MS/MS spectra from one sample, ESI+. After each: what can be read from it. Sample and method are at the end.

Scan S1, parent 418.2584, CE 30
191.106 (rel. int. 10000) [C12H15O2+], 209.117 (rel. int. 5605) [C12H17O3+], 135.080 (rel. int. 5347) [C9H11O+], 401.341 (rel. int. 2732), 383.330 (rel. int. 2693), 117.055 (rel. int. 2216) [C5H9O3+], 173.096 (rel. int. 1074) [C12H13O+], 251.164 (rel. int. 930) [C15H23O3+], 95.086 (rel. int. 862) [C7H11+], 365.322 (rel. int. 765), 59.061 (rel. int. 657), 182.220 (rel. int. 652), 278.774 (rel. int. 607), 91.109 (rel. int. 603), 105.924 (rel. int. 576), 60.012 (rel. int. 544), 57.034 (rel. int. 464) [C3H5O+]
Call: C24H36NO5+; most likely C24H32O5 as [M+NH4]+. No structure assigned. Confidence 0.95. Observed at 147 s.
Ranked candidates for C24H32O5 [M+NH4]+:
27% CCCOCC(O)COc1ccc(C(C)(C)c2ccc(OCC3CO3)cc2)cc1
16% CC(C)OCC(O)COc1ccc(C(C)(C)c2ccc(OCC3CO3)cc2)cc1 (in silico)
57% other

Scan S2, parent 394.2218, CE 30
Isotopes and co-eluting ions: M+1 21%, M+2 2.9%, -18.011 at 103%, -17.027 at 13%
209.117 (rel. int. 10000) [C12H17O3+], 135.080 (rel. int. 3901) [C9H11O+], 151.029 (rel. int. 883), 150.027 (rel. int. 550), 92.101 (rel. int. 380), 92.106 (rel. int. 380), 309.708 (rel. int. 264), 316.202 (rel. int. 241)
Call: Best structure, with high confidence: Bisphenol A bis(2,3-dihydroxypropyl) ether, CC(C)(c1ccc(OCC(O)CO)cc1)c1ccc(OCC(O)CO)cc1 (C21H28O6, [M+NH4]+). Confidence 0.93. Observed at 148 s.
Ranked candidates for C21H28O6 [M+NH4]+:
93% Bisphenol A bis(2,3-dihydroxypropyl) ether, CC(C)(c1ccc(OCC(O)CO)cc1)c1ccc(OCC(O)CO)cc1
7% other

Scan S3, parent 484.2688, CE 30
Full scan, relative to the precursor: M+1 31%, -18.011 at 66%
209.117 (rel. int. 10000) [C12H17O3+], 135.080 (rel. int. 6001) [C9H11O+], 92.103 (rel. int. 2903), 91.055 (rel. int. 2131) [C7H7+], 360.842 (rel. int. 947), 237.114 (rel. int. 908), 301.788 (rel. int. 895), 57.945 (rel. int. 659)
Call: C28H38NO6+; most likely C28H34O6 as [M+NH4]+. No structure assigned. Confidence 0.96. Observed at 148 s.
Ranked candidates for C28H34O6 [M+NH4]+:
22% CC(C)(c1ccc(OCC(O)CO)cc1)c1ccc(OCC(O)COCc2ccccc2)cc1 (in silico)
78% other

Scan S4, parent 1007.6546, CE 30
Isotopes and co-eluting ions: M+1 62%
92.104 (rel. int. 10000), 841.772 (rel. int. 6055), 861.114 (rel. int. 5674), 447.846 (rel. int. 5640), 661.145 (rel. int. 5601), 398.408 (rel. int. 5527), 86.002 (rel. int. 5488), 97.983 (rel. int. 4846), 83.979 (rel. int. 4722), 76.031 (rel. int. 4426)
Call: Unknown. Observed at 150 s.

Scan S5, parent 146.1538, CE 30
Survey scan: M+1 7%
146.154 (rel. int. 10000) [precursor], 104.107 (rel. int. 5229) [C5H14NO+ (C3H6 lost)], 86.097 (rel. int. 4297) [C5H12N+ (C3H8O lost)], 100.112 (rel. int. 2612) [C6H14N+ (C2H6O lost)], 58.066 (rel. int. 2075) [C3H8N+ (C5H12O lost)], 72.082 (rel. int. 1954) [C4H10N+ (C4H10O lost)], 128.107 (rel. int. 557), 92.105 (rel. int. 533), 112.112 (rel. int. 325) [C7H14N+ (CH6O lost)], 114.128 (rel. int. 260) [C7H16N+ (CH4O lost)], 128.143 (rel. int. 256) [C8H18N+ (H2O lost)], 129.139 (rel. int. 250), 62.061 (rel. int. 189)
Call: C8H20NO+; most likely C8H19NO as [M+H]+. No structure assigned. Confidence 0.90. Observed at 151 s.
Ranked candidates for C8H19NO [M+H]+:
31% N-ethyl-N-propylpropan-1-amine oxide, CCC[N+]([O-])(CC)CCC
6% CCCC[N+](C)([O-])CCC (in silico)
63% other

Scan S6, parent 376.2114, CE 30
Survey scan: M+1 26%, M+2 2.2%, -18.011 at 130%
191.107 (rel. int. 10000) [C12H15O2+], 209.117 (rel. int. 6641) [C12H17O3+], 135.081 (rel. int. 6201) [C9H11O+], 92.105 (rel. int. 1670), 161.096 (rel. int. 1088) [C11H13O+], 376.209 (rel. int. 875) [precursor], 173.096 (rel. int. 756) [C12H13O+], 140.828 (rel. int. 629), 274.229 (rel. int. 594), 77.882 (rel. int. 438)
Call: Neutral formula C21H26O5 ([M+NH4]+); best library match Bisphenol A (2,3-dihydroxypropyl) glycidyl ether, SMILES CC(C)(c1ccc(OCC(O)CO)cc1)c1ccc(OCC2CO2)cc1. Observed at 152 s.

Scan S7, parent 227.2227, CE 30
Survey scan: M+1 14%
84.081 (rel. int. 10000) [C5H10N+], 127.123 (rel. int. 7080) [C7H15N2+], 139.123 (rel. int. 4270) [C8H15N2+ (C4H12N2 lost)], 143.154 (rel. int. 3584) [C8H19N2+ (C4H8N2 lost)], 227.223 (rel. int. 2925) [precursor], 96.081 (rel. int. 2124) [C6H10N+], 82.066 (rel. int. 1694) [C5H8N+], 149.023 (rel. int. 1609), 141.139 (rel. int. 979) [C8H17N2+ (C4H10N2 lost)], 86.097 (rel. int. 656) [C5H12N+], 58.066 (rel. int. 598) [C3H8N+], 153.138 (rel. int. 550) [C9H17N2+ (C3H10N2 lost)], 81.071 (rel. int. 396), 110.097 (rel. int. 324), 129.139 (rel. int. 317), 92.104 (rel. int. 315), 178.016 (rel. int. 281), 138.922 (rel. int. 280), 123.167 (rel. int. 278), 72.081 (rel. int. 271), 73.947 (rel. int. 271), 98.066 (rel. int. 266)
Call: C12H27N4+; most likely C12H26N4 as [M+H]+. No structure assigned. Confidence 0.98. Observed at 155 s.
Ranked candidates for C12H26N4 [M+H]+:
28% 1,5,9,13-tetrazacyclohexadec-13-ene, C1=NCCCNCCCNCCCNCC1
6% 2-[4-(1,3-diazinan-2-yl)butyl]-1,3-diazinane, C1CNC(CCCCC2NCCCN2)NC1
5% 1,4,8,11-tetrazabicyclo[6.6.2]hexadecane, C1CNCCN2CCCNCCN(C1)CC2
3% 1-[4-(1,3-diazinan-2-yl)butyl]-1,3-diazinane, C1CNC(CCCCN2CCCNC2)NC1
58% other

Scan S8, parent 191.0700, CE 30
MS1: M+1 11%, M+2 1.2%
149.023 (rel. int. 10000) [C8H5O3+ (C3H6 lost)], 135.080 (rel. int. 547) [C9H11O+ (C2O2 lost)]
Call: Ion formula C11H11O3+; adduct and structure open. Confidence 0.96. Observed at 155 s.
Ranked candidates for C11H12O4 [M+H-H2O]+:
34% 2-propoxycarbonylbenzoic acid, CCCOC(=O)c1ccccc1C(=O)O
66% other

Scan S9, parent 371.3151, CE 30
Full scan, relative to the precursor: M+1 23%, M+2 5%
129.055 (rel. int. 10000) [C6H9O3+], 147.065 (rel. int. 5527) [C6H11O4+], 111.044 (rel. int. 5483) [C6H7O2+], 101.060 (rel. int. 4832) [C5H9O2+], 92.105 (rel. int. 3079), 91.058 (rel. int. 2820), 57.071 (rel. int. 2585) [C4H9+], 71.086 (rel. int. 2539) [C5H11+], 285.011 (rel. int. 2085), 59.061 (rel. int. 1344), 73.047 (rel. int. 1238), 275.004 (rel. int. 978), 320.158 (rel. int. 956)
Call: [M+H]+ of C22H42O4. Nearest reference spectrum Di(2-ethylhexyl) adipate, CCCCC(CC)COC(=O)CCCCC(=O)OCC(CC)CCCC; the fit is partial, so an isomer is as likely. Observed at 157 s.

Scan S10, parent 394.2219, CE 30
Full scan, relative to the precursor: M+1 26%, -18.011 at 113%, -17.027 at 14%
209.117 (rel. int. 10000) [C12H17O3+], 135.081 (rel. int. 3882) [C9H11O+], 92.100 (rel. int. 801), 92.106 (rel. int. 593), 196.844 (rel. int. 300)
Call: Best structure, with high confidence: Bisphenol A bis(2,3-dihydroxypropyl) ether, CC(C)(c1ccc(OCC(O)CO)cc1)c1ccc(OCC(O)CO)cc1 (C21H28O6, [M+NH4]+). Confidence 0.93. Observed at 157 s.
Ranked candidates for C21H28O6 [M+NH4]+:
93% Bisphenol A bis(2,3-dihydroxypropyl) ether, CC(C)(c1ccc(OCC(O)CO)cc1)c1ccc(OCC(O)CO)cc1
7% other

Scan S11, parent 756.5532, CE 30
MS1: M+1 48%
184.073 (rel. int. 10000) [C5H15NO4P+], 92.101 (rel. int. 1591), 92.107 (rel. int. 971), 86.097 (rel. int. 911) [C5H12N+], 313.273 (rel. int. 816) [C19H37O3+], 422.887 (rel. int. 809), 222.188 (rel. int. 736), 402.820 (rel. int. 666), 387.982 (rel. int. 653), 389.466 (rel. int. 651), 71.895 (rel. int. 570), 187.823 (rel. int. 541)
Call: [M+H]+ of PC 34:3, C42H78NO8P (rule-based lipid annotation). Observed at 158 s.

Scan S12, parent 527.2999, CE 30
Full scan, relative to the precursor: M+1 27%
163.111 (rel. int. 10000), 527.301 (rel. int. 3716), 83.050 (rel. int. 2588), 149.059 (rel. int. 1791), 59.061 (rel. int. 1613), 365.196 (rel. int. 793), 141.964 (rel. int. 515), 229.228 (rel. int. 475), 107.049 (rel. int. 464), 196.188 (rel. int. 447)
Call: No annotation. Observed at 159 s.

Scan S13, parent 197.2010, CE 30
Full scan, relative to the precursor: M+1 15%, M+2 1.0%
197.201 (rel. int. 10000) [precursor], 71.086 (rel. int. 2019) [C5H11+], 100.113 (rel. int. 1567) [C6H14N+ (C6H11N lost)], 98.097 (rel. int. 967) [C6H12N+ (C6H13N lost)], 127.123 (rel. int. 671) [C7H15N2+ (C5H10 lost)], 92.100 (rel. int. 529), 128.000 (rel. int. 382), 92.106 (rel. int. 376), 125.985 (rel. int. 298), 174.005 (rel. int. 248), 145.087 (rel. int. 222), 83.086 (rel. int. 220) [C6H11+], 165.883 (rel. int. 207)
Call: Ion formula C12H25N2+; adduct and structure open. Confidence 0.99. Observed at 160 s.

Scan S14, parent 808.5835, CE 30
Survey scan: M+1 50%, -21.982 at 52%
184.073 (rel. int. 10000) [C5H15NO4P+], 86.097 (rel. int. 938) [C5H12N+], 177.993 (rel. int. 598), 213.849 (rel. int. 568), 79.018 (rel. int. 538) [C5H3O+], 67.055 (rel. int. 503) [C5H7+]
Call: Level 3: PC 38:5 | C46H82NO8P | [M+H]+. Observed at 161 s.

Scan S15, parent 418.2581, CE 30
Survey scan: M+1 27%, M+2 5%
191.107 (rel. int. 10000) [C12H15O2+], 135.080 (rel. int. 7319) [C9H11O+], 209.117 (rel. int. 6284) [C12H17O3+], 92.101 (rel. int. 2522), 117.055 (rel. int. 2096) [C5H9O3+], 59.061 (rel. int. 1556), 173.096 (rel. int. 1407) [C12H13O+], 215.172 (rel. int. 759), 78.878 (rel. int. 757), 74.957 (rel. int. 746), 84.930 (rel. int. 636)
Call: C24H36NO5+; most likely C24H32O5 as [M+NH4]+. No structure assigned. Confidence 0.98. Observed at 163 s.
Ranked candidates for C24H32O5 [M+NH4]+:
27% CCCOCC(O)COc1ccc(C(C)(C)c2ccc(OCC3CO3)cc2)cc1
16% CC(C)OCC(O)COc1ccc(C(C)(C)c2ccc(OCC3CO3)cc2)cc1 (in silico)
57% other

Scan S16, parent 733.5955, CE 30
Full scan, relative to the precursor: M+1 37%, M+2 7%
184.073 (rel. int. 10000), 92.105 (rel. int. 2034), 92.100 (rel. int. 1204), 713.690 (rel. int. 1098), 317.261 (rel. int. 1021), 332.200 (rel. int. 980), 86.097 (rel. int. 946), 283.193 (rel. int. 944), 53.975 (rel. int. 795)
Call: Not annotated. Observed at 163 s.

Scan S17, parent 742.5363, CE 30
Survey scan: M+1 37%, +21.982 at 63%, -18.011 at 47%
601.519 (rel. int. 10000) [C39H69O4+], 614.033 (rel. int. 9751), 459.520 (rel. int. 7988), 233.047 (rel. int. 7646), 64.040 (rel. int. 7466) [CH6NO2+], 67.055 (rel. int. 7461) [C5H7+], 193.807 (rel. int. 7412), 256.260 (rel. int. 7144), 146.131 (rel. int. 6802)
Call: Fragments are those of a phosphatidylethanolamine. Mass fits PE 36:3, C41H76NO8P, as [M+H]+. Observed at 163 s.

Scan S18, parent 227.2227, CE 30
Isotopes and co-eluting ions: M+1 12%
84.081 (rel. int. 10000) [C5H10N+], 127.123 (rel. int. 5410) [C7H15N2+], 139.123 (rel. int. 4133) [C8H15N2+ (C4H12N2 lost)], 227.222 (rel. int. 2852) [precursor], 143.154 (rel. int. 2418) [C8H19N2+ (C4H8N2 lost)], 82.066 (rel. int. 2153) [C5H8N+], 96.081 (rel. int. 1632) [C6H10N+], 149.023 (rel. int. 1404), 92.101 (rel. int. 1277), 141.139 (rel. int. 1153) [C8H17N2+ (C4H10N2 lost)], 58.066 (rel. int. 811) [C3H8N+], 92.107 (rel. int. 765), 86.097 (rel. int. 761) [C5H12N+], 198.196 (rel. int. 496) [C11H24N3+ (CH3N lost)], 60.984 (rel. int. 427), 76.011 (rel. int. 393)
Call: C12H27N4+; most likely C12H26N4 as [M+H]+. No structure assigned. Confidence 0.98. Observed at 164 s.
Ranked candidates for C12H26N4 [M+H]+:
28% 1,5,9,13-tetrazacyclohexadec-13-ene, C1=NCCCNCCCNCCCNCC1
6% 2-[4-(1,3-diazinan-2-yl)butyl]-1,3-diazinane, C1CNC(CCCCC2NCCCN2)NC1
5% 1,4,8,11-tetrazabicyclo[6.6.2]hexadecane, C1CNCCN2CCCNCCN(C1)CC2
3% 1-[4-(1,3-diazinan-2-yl)butyl]-1,3-diazinane, C1CNC(CCCCN2CCCNC2)NC1
58% other

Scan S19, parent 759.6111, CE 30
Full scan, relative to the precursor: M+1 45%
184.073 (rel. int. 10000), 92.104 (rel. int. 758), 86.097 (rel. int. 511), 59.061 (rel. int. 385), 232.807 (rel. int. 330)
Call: Not annotated. Observed at 164 s.

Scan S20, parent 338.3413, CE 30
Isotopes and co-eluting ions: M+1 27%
338.341 (rel. int. 10000) [precursor], 256.264 (rel. int. 5977) [C16H34NO+ (C6H10 lost)], 111.117 (rel. int. 3020) [C8H15+], 71.086 (rel. int. 2378) [C5H11+]
Call: Ion formula C22H44NO+; adduct and structure open. Confidence 0.98. Observed at 165 s.
Ranked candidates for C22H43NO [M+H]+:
37% N-cyclohexylhexadecanamide, CCCCCCCCCCCCCCCC(=O)NC1CCCCC1
63% other

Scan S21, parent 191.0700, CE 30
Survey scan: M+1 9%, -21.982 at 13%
149.023 (rel. int. 10000) [C8H5O3+ (C3H6 lost)], 135.080 (rel. int. 906) [C9H11O+ (C2O2 lost)], 92.104 (rel. int. 258)
Call: Ion formula C11H11O3+; adduct and structure open. Confidence 0.96. Observed at 166 s.
Ranked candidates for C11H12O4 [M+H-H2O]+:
34% 2-propoxycarbonylbenzoic acid, CCCOC(=O)c1ccccc1C(=O)O
66% other

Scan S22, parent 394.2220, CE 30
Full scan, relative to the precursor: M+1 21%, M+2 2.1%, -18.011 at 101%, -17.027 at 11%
209.117 (rel. int. 10000) [C12H17O3+], 135.080 (rel. int. 4021) [C9H11O+], 92.102 (rel. int. 1519), 392.089 (rel. int. 411)
Call: Best structure, with high confidence: Bisphenol A bis(2,3-dihydroxypropyl) ether, CC(C)(c1ccc(OCC(O)CO)cc1)c1ccc(OCC(O)CO)cc1 (C21H28O6, [M+NH4]+). Confidence 0.93. Observed at 166 s.
Ranked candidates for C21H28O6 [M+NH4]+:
93% Bisphenol A bis(2,3-dihydroxypropyl) ether, CC(C)(c1ccc(OCC(O)CO)cc1)c1ccc(OCC(O)CO)cc1
7% other

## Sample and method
Species: Homo sapiens
Acquired on: Thermo Q Exactive Orbitrap
Sample: method: lipidomics, positive mode; extract: MeOH:MeCN:H2O (5:3:2); material: cultured CD34+-derived reticulocytes
Title: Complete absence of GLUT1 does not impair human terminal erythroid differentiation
